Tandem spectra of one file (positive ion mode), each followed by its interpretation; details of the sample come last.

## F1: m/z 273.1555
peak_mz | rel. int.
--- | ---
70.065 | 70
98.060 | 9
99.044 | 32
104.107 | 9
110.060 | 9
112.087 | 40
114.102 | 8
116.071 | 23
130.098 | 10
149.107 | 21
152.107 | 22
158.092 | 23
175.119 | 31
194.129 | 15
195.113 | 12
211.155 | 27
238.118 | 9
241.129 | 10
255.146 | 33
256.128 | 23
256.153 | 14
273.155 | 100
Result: C11H21N4O4+; most likely C11H20N4O4 as [M+H]+. No structure assigned. Likely class: Carboxylic acids and derivatives. RT = 0.4 min.
Ranked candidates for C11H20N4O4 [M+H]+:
- CC(=O)CCC(=O)NC(CCCNC(=N)N)C(=O)O (in silico) (12%)
- not listed (88%)
Peak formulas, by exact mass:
- 70.065: C4H8N+
- 98.060: C5H8NO+
- 99.044: C5H7O2+
- 104.107: C5H14NO+
- 110.060: C6H8NO+
- 112.087: C5H10N3+
- 114.102: C5H12N3+
- 116.071: C5H10NO2+
- 130.098: C5H12N3O+
- 149.107: C9H13N2+
- 152.107: C9H14NO+
- 158.092: C6H12N3O2+
- 175.119: C6H15N4O2+
- 194.129: C10H16N3O+
- 195.113: C10H15N2O2+
- 211.155: C10H19N4O+
- 238.118: C11H16N3O3+
- 241.129: C10H17N4O3+
- 255.146: C11H19N4O3+
- 256.128: C11H18N3O4+
- 256.153: C11H20N4O3+•
- 273.155: C11H21N4O4+ precursor

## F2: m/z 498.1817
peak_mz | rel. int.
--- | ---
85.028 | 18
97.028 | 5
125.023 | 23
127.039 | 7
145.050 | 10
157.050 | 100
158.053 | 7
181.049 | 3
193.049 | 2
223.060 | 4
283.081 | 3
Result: Level 3: related to the [M+NH4]+ ion of Orcinol gentiobioside, Cc1cc(O)cc(OC2OC(COC3OC(CO)C(O)C(O)C3O)C(O)C(O)C2O)c1, with +O2 (+31.9898 Da). That gives C19H28O14 ([M+NH4]+). The scaffold is a hypothesis. RT = 0.4 min.
Peak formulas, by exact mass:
- 85.028: C4H5O2+
- 97.028: C5H5O2+
- 127.039: C6H7O3+
- 145.050: C6H9O4+
- 157.050: C7H9O4+
- 181.049: C9H9O4+
- 223.060: C11H11O5+

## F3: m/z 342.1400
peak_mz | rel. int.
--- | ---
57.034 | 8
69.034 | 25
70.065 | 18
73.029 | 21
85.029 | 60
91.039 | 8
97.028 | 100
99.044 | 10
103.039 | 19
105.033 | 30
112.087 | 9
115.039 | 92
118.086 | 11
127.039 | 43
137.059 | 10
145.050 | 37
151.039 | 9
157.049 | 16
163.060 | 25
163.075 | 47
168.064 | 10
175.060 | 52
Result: C12H24NO10+; most likely C12H20O10 as [M+NH4]+. No structure assigned. RT = 0.4 min.
Peak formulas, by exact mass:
- 57.034: C3H5O+
- 69.034: C4H5O+
- 73.029: C3H5O2+
- 85.029: C4H5O2+
- 91.039: C3H7O3+
- 97.028: C5H5O2+
- 99.044: C5H7O2+
- 103.039: C4H7O3+
- 105.033: C7H5O+
- 115.039: C5H7O3+
- 127.039: C6H7O3+
- 137.059: C8H9O2+
- 145.050: C6H9O4+
- 151.039: C8H7O3+
- 157.049: C7H9O4+
- 163.060: C6H11O5+
- 163.075: C10H11O2+
- 168.064: C8H10NO3+
- 175.060: C7H11O5+

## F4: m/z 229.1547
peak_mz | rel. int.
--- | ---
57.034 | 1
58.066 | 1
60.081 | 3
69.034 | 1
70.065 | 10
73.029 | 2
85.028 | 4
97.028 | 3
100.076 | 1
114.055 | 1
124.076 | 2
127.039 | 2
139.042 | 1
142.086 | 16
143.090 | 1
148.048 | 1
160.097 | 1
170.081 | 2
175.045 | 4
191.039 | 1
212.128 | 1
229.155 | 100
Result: The ion is C11H21N2O3+. RT = 0.3 min.
Peak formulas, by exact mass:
- 57.034: C3H5O+
- 58.066: C3H8N+
- 60.081: C3H10N+
- 69.034: C4H5O+
- 70.065: C4H8N+
- 73.029: C3H5O2+
- 85.028: C4H5O2+
- 97.028: C5H5O2+
- 100.076: C5H10NO+
- 114.055: C5H8NO2+
- 124.076: C7H10NO+
- 127.039: C6H7O3+
- 142.086: C7H12NO2+
- 160.097: C7H14NO3+
- 170.081: C8H12NO3+
- 212.128: C11H18NO3+
- 229.155: C11H21N2O3+ precursor

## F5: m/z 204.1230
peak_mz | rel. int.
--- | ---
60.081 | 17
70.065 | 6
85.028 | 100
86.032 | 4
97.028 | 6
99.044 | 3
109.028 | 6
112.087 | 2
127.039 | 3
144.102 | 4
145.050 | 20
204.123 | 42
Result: [M]+, C9H18NO4, CC(=O)OC(CC(=O)O)C[N+](C)(C)C, Acetylcarnitine [level 2] Shorthand CAR 2:0. (Lipids and lipid-like molecules > Fatty Acyls). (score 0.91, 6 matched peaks). RT = 0.3 min.
Peak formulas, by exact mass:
- 60.081: C3H10N+ protonated trimethylamine
- 85.028: C4H5O2+ acylcarnitine marker
- 144.102: C7H14NO2+
- 145.050: C6H9O4+ (*CC(CC(=O)O)OC(C)=O)
- 204.123: C9H18NO4+ precursor

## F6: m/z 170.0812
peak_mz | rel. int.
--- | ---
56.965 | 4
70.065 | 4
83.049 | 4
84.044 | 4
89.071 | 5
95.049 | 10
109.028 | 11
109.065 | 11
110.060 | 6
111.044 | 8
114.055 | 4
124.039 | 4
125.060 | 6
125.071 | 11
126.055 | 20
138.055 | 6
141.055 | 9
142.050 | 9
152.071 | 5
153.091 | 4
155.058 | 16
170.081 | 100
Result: The ion is C8H12NO3+. RT = 0.4 min.
Peak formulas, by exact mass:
- 70.065: C4H8N+
- 83.049: C5H7O+
- 84.044: C4H6NO+
- 95.049: C6H7O+
- 109.028: C6H5O2+
- 109.065: C7H9O+
- 110.060: C6H8NO+
- 111.044: C6H7O2+
- 114.055: C5H8NO2+
- 124.039: C6H6NO2+
- 125.060: C7H9O2+
- 126.055: C6H8NO2+
- 138.055: C7H8NO2+
- 141.055: C7H9O3+
- 142.050: C6H8NO3+
- 152.071: C8H10NO2+
- 155.058: C7H9NO3+•
- 170.081: C8H12NO3+ precursor

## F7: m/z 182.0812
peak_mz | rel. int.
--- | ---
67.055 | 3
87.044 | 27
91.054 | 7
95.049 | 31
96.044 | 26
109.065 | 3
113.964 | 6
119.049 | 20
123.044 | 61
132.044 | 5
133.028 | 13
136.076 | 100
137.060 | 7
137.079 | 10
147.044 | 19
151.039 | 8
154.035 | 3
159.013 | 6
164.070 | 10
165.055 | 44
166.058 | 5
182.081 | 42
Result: The ion is C9H12NO3+. Likely class: Carboxylic acids and derivatives. RT = 0.4 min.
Peak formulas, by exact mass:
- 87.044: C4H7O2+
- 91.054: C7H7+
- 95.049: C6H7O+
- 96.044: C5H6NO+
- 119.049: C8H7O+
- 123.044: C7H7O2+
- 132.044: C8H6NO+
- 133.028: C8H5O2+
- 136.076: C8H10NO+
- 137.060: C8H9O2+
- 147.044: C9H7O2+
- 151.039: C8H7O3+
- 164.070: C9H10NO2+
- 165.055: C9H9O3+
- 182.081: C9H12NO3+ precursor

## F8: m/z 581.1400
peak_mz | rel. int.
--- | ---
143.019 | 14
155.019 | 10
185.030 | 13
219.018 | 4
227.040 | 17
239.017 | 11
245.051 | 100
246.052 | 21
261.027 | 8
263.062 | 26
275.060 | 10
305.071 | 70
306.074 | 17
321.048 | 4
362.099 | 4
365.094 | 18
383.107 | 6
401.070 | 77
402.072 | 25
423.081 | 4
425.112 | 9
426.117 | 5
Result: Unassigned. RT = 0.3 min

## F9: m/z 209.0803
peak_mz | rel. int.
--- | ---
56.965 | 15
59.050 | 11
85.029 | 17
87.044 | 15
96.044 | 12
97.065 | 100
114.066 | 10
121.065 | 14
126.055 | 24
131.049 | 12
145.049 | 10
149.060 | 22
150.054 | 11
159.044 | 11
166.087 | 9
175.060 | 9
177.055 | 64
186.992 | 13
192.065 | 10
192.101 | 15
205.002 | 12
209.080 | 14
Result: The ion is C11H13O4+. Possibly formed in the source. RT = 0.4 min.
Peak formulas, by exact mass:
- 59.050: C3H7O+
- 85.029: C4H5O2+
- 87.044: C4H7O2+
- 97.065: C6H9O+
- 121.065: C8H9O+
- 131.049: C9H7O+
- 145.049: C6H9O4+
- 149.060: C9H9O2+
- 159.044: C10H7O2+
- 177.055: C10H9O3+
- 209.080: C11H13O4+ precursor

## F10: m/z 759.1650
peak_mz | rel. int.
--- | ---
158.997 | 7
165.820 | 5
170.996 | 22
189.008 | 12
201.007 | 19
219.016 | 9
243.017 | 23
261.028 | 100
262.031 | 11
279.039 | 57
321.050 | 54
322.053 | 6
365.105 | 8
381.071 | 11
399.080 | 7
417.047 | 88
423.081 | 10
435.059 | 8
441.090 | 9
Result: Unknown. RT = 0.3 min

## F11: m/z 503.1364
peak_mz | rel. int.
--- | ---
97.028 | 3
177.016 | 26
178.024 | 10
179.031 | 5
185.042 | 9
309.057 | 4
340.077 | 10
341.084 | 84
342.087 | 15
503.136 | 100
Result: C19H28NaO14+; most likely C19H28O14 as [M+Na]+. No structure assigned. Likely class: Organooxygen compounds. RT = 0.4 min.
Ranked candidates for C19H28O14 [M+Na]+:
- COc1cc(O)cc(OC2OC(CO)C(O)C(O)C2O)c1OC1OC(CO)C(O)C(O)C1O (in silico) (11%)
- COc1c(OC2OC(CO)C(O)C(O)C2O)ccc(OC2OC(CO)C(O)C(O)C2O)c1O (in silico) (4%)
- COc1cc(OC2OC(CO)C(O)C(O)C2O)cc(O)c1OC1OC(CO)C(O)C(O)C1O (in silico) (4%)
- not listed (81%)
Peak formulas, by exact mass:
- 177.016: C7H6NaO4+
- 178.024: C7H7NaO4+•
- 179.031: C7H8NaO4+
- 185.042: C6H10NaO5+
- 309.057: C12H14NaO8+
- 340.077: C13H17NaO9+•
- 341.084: C13H18NaO9+
- 503.136: C19H28NaO14+ precursor

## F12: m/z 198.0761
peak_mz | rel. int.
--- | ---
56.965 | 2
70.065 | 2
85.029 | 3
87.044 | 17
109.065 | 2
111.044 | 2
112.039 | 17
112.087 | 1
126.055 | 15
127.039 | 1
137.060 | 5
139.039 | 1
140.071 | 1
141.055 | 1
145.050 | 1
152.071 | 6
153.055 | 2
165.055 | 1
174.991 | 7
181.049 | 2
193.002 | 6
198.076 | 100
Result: C9H12NO4+; most likely C9H11NO4 as [M+H]+. No structure assigned. RT = 0.4 min.
Peak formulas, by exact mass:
- 70.065: C4H8N+
- 85.029: C4H5O2+
- 87.044: C4H7O2+
- 109.065: C7H9O+
- 111.044: C6H7O2+
- 112.039: C5H6NO2+
- 126.055: C6H8NO2+
- 127.039: C6H7O3+
- 137.060: C8H9O2+
- 139.039: C7H7O3+
- 140.071: C7H10NO2+
- 141.055: C7H9O3+
- 145.050: C6H9O4+
- 152.071: C8H10NO2+
- 153.055: C8H9O3+
- 181.049: C9H9O4+
- 198.076: C9H12NO4+ precursor

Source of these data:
Organism: Homo sapiens
Mass spectrometer: Q Exactive
Run details: time: day 2; material: oral cavity swab; extract: ethanol-water (9:1); method: C18 reverse phase, positive ESI, Q Exactive
